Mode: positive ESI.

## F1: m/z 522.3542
1. 184.0731;100% (C5H15NO4P+)
2. 522.3571;93% (C26H53NO7P+ (precursor))
3. 104.1074;30% (C5H14NO+)
4. 125.0007;13%
5. 203.1789;7%
6. 185.0776;5%
7. 258.1144;4%
8. 86.0968;4% (C5H12N+)
9. 339.2915;3%
10. 463.2768;3%
11. 95.0843;2%
12. 505.3474;2%
Result: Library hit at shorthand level: LPC 18:1 | C26H52NO7P | [M+H]+. Double-bond position and branching are not determined. (lysophosphatidylcholine). RT = 6.0 min

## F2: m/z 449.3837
1. 449.3840;100% (C25H53O6+ (precursor))
2. 89.0601;92%
3. 239.1480;88% (C10H23O6+)
4. 133.0854;80%
5. 283.2613;41%
6. 177.1119;27%
7. 183.1749;17% (C12H23O+)
8. 98.9828;16%
9. 85.1010;11% (C6H13+)
10. 299.2955;8% (C19H39O2+)
11. 184.1747;7%
12. 405.3624;7%
13. 111.1172;6% (C8H15+)
14. 151.0984;6%
Result: Composition C25H53O6+; not identified further. Class: Organooxygen compounds. (p = 0.99). RT = 7.6 min

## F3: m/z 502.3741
1. 485.3485;100% (C27H49O7+ (NH3 lost))
2. 502.3734;87% (C27H52NO7+ (precursor))
3. 359.2065;64% (C18H31O7+)
4. 89.0610;50%
5. 133.0874;47%
6. 486.3487;29%
7. 121.0649;25% (C8H9O+)
8. 247.2056;21% (C17H27O+)
9. 291.2318;16%
10. 85.1004;16% (C6H13+)
11. 177.1125;13%
12. 165.0923;11%
13. 360.2123;10%
14. 122.0662;10%
Result: Composition C27H52NO7+; not identified further. (p = 0.90). RT = 6.4 min

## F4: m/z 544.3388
1. 184.0730;100% (C5H15NO4P+)
2. 544.3354;70%
3. 104.1066;40% (C5H14NO+)
4. 185.0792;11%
5. 526.3204;9%
6. 542.3313;7%
7. 229.2002;6%
8. 397.1553;6%
9. 97.0664;5%
10. 258.1130;5% (C15H16NO3+)
11. 177.1677;5%
12. 167.0890;5%
13. 148.0507;5%
14. 527.3440;5%
Result: [M+H]+ of LPC 20:4, C28H50NO7P (rule-based lipid annotation). RT = 5.7 min

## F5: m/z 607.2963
1. 133.0854;100%
2. 89.0599;71% (C4H9O2+)
3. 604.3376;61%
4. 177.1118;59%
5. 193.0493;56% (C10H9O4+)
6. 604.8414;48%
7. 221.1384;35% (C10H21O5+)
8. 199.1257;33%
9. 265.1637;16% (C12H25O6+)
10. 149.0213;15%
11. 243.1521;14%
12. 607.2957;12% (C28H47O14+ (precursor))
13. 155.0981;11%
14. 605.3422;10%
Result: Ion C28H47O14+, likely [M+H]+ of C28H46O14; structure open. Class: Benzene and substituted derivatives. (p = 0.97). RT = 3.6 min.
Structure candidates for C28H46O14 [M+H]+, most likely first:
  O=C(O)c1ccccc1C(=O)OCCOCCOCCOCCOCCOCCOCCOCCOCCOCCO (in silico) 0.07
  O=C(OCCOCCOCCOCCOCCO)c1ccc(C(=O)OCCOCCOCCOCCOCCO)cc1 0.04
  O=C(OCCOCCOCCOCCOCCO)c1ccccc1C(=O)OCCOCCOCCOCCOCCO (in silico) 0.03
  something else 0.86

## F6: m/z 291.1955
1. 249.1860;100% (C16H25O2+ (C2H2O lost))
2. 291.1956;89% (C18H27O3+ (precursor))
3. 233.1526;19% (C15H21O2+ (C3H6O lost))
4. 250.1883;15%
5. 203.1079;6%
6. 251.1874;4%
7. 217.1224;4%
8. 191.1058;3%
9. 133.1054;2%
10. 161.0921;2%
11. 234.1568;2%
12. 219.1345;2%
Result: Composition C18H27O3+; not identified further. (p = 1.00). RT = 5.6 min.
Structure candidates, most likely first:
  COC(=O)CC(O)c1cc(C(C)(C)C)c(O)c(C(C)(C)C)c1 as [M+H-H2O]+ 0.08
  1-(3,5-ditert-butyl-4-hydroxyphenyl)butane-1,3-dione, CC(=O)CC(=O)c1cc(C(C)(C)C)c(O)c(C(C)(C)C)c1 as [M+H]+ 0.05
  something else 0.87

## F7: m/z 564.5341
1. 561.3259;100%
2. 546.5291;89%
3. 262.2525;77% (C18H32N+)
4. 547.5378;69%
5. 562.3312;60%
6. 264.2680;55% (C18H34N+)
7. 310.3123;39%
8. 282.2793;34% (C18H36NO+)
9. 479.3293;20%
10. 311.3100;15%
11. 263.2557;14%
12. 561.3970;14%
13. 548.5375;11%
14. 562.4016;11%
Result: Cer 36:2;O2, C36H69NO3, [M+H]+; ceramide by its class-specific fragments. Only the total of carbons and double bonds is known. RT = 9.9 min

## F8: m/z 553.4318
1. 553.4305;100% (C29H61O9+ (precursor))
2. 89.0595;87% (C4H9O2+)
3. 133.0859;76%
4. 177.1107;55%
5. 271.2620;26% (C17H35O2+)
6. 371.2267;25% (C16H35O9+)
7. 221.1391;20% (C10H21O5+)
8. 255.2306;16% (C16H31O2+)
9. 183.2102;16% (C13H27+)
10. 85.1008;14% (C6H13+)
11. 315.2898;14% (C19H39O3+)
12. 117.0916;11% (C6H13O2+)
13. 99.1167;11% (C7H15+)
14. 134.0887;8%
Result: Ion C29H61O9+, likely [M+H]+ of C29H60O9; structure open. Class: Organooxygen compounds. (p = 0.92). RT = 6.9 min.
Structure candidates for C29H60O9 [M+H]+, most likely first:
  CCCCCCCCCCCCCOCCOCCOCCOCCOCCOCCOCCOCCO 0.23
  something else 0.77

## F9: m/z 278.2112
1. 278.2114;100% (C17H28NO2+ (precursor))
2. 151.0630;43% (C8H9NO2+•)
3. 166.0864;40% (C9H12NO2+ from *OC(=O)c1ccc(N(C)C)cc1)
4. 150.0553;5% (C8H8NO2+)
5. 167.0892;4%
6. 134.0600;4% (C8H8NO+)
7. 152.0659;3%
8. 135.0648;1%
Result: Best structure, with high confidence: 2-Ethylhexyl 4-(dimethylamino)benzoate, CCCCC(CC)COC(=O)c1ccc(N(C)C)cc1 (C17H27NO2, [M+H]+). Class: Benzene and substituted derivatives. (p = 0.96). RT = 7.1 min.
Structure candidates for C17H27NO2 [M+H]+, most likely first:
  2-Ethylhexyl 4-(dimethylamino)benzoate, CCCCC(CC)COC(=O)c1ccc(N(C)C)cc1 0.96
  something else 0.04

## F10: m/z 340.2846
1. 280.2635;100% (C18H34NO+ (C2H4O2 lost))
2. 263.2369;44% (C18H31O+ (C2H7NO2 lost))
3. 281.2686;35%
4. 322.2729;30% (C20H36NO2+ (H2O lost))
5. 262.2560;19%
6. 102.0527;16%
7. 83.0852;12% (C6H11+)
8. 95.0854;12% (C7H11+)
9. 252.2695;10% (C17H34N+ (C3H4O3 lost))
10. 107.0859;9% (C8H11+)
11. 93.0738;8%
12. 135.1172;8% (C10H15+)
13. 275.0579;8%
14. 298.2642;7%
Result: Composition C20H38NO3+; not identified further. May be an in-source fragment. (p = 1.00). RT = 5.4 min

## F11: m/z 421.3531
1. 421.3513;100% (C23H49O6+ (precursor))
2. 89.0592;100%
3. 133.0866;91%
4. 239.1474;74% (C10H23O6+)
5. 177.1120;35%
6. 271.2672;15%
7. 183.2103;15% (C13H27+)
8. 255.2309;13%
9. 134.0863;11%
10. 85.1010;10% (C6H13+)
11. 113.1306;9%
12. 107.0703;8%
13. 315.2926;7%
14. 141.1638;6% (C10H21+)
Result: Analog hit: Laureth-5 | CCCCCCCCCCCCOCCOCCOCCOCCOCCO | [M+H]+ | delta +14.0157 | +CH2. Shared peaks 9, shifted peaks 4. That gives C23H48O6 ([M+H]+). Suggests one more CH2 (methylated form or homolog). The link is tentative. RT = 7.0 min

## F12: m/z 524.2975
1. 339.2884;100% (C21H39O3+)
2. 340.2951;22%
3. 524.2960;15% (C24H47NO9P+ (precursor))
4. 352.2857;13% (C21H38NO3+)
5. 88.0389;12% (C3H6NO2+)
6. 106.0510;10%
7. 419.2557;9%
8. 155.0092;6% (C3H8O5P+)
9. 260.0562;5%
10. 265.2556;5%
11. 506.2817;5%
12. 184.0709;5%
13. 341.2944;4%
14. 465.2427;4%
Result: Tentative: LPS 18:1 (C24H46NO9P, [M+H]+). The chain is known only by its carbons and double bonds. Compound class: lysophosphatidylserine. RT = 5.7 min

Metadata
Sample origin: Homo sapiens
Acquired on: maXis impact HD
Study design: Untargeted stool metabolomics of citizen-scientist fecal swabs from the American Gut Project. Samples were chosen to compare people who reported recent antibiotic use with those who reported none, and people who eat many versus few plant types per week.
Material: stool (fecal swab)
Method: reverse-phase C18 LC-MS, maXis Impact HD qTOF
Extract: 90% ethanol-water
Study: American Gut Phase 1 - Metabolomics
Tags: human, stool, fecal, metabolome
